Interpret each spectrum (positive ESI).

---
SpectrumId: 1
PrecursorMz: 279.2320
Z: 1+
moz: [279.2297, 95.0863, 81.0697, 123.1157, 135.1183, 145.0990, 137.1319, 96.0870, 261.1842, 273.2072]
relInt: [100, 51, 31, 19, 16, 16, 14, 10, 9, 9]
assignment: ["precursor", "C7H11+ (C11H20O2 lost)", "C6H9+ (C12H22O2 lost)", "C9H15+ (C9H16O2 lost)", null, null, "C10H17+ (C8H14O2 lost)", null, null, null]
Assignment: The ion is C18H31O2+. tR 5.7 min.

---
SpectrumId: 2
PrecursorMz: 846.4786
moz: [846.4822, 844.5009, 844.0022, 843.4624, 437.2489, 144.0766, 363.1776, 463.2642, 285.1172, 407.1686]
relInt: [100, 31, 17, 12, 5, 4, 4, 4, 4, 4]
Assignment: Not annotated. tR 3.8 min.

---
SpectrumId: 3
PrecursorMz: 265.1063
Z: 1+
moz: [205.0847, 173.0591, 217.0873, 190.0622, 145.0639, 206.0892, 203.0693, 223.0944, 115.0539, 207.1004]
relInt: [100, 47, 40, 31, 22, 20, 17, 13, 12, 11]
assignment: ["C12H13O3+ (C2H4O2 lost)", "C11H9O2+ (C3H8O3 lost)", null, "C11H10O3+•", "C10H9O+ (C4H8O4 lost)", null, "C12H11O3+ (C2H6O2 lost)", null, "C9H7+ (C5H10O5 lost)", "C12H15O3+ (C2H2O2 lost)"]
Assignment: The ion is C14H17O5+. tR 3.5 min.

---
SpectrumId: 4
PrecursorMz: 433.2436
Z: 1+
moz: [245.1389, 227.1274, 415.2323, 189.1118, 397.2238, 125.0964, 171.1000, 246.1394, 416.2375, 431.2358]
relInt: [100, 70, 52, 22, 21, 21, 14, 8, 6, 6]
assignment: ["C12H21O5+ (C9H16O4 lost)", "C12H19O4+", "C21H35O8+ (H2O lost)", "C9H17O4+", null, "C8H13O+", null, null, null, null]
Assignment: Tentative composition C21H37O9+. tR 4.1 min.

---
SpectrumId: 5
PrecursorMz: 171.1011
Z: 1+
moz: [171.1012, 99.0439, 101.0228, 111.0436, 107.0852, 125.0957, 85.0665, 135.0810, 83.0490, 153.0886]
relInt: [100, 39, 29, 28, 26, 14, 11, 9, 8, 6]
assignment: ["precursor", "C5H7O2+ (C4H8O lost)", "C4H5O3+ (C5H10 lost)", "C6H7O2+ (C3H8O lost)", "C8H11+ (CH2O2 + H2O lost)", "C8H13O+ (CH2O2 lost)", null, "C9H11O+ (2 H2O lost)", "C5H7O+ (C4H8O2 lost)", null]
Assignment: The ion is C9H15O3+. tR 3.9 min.
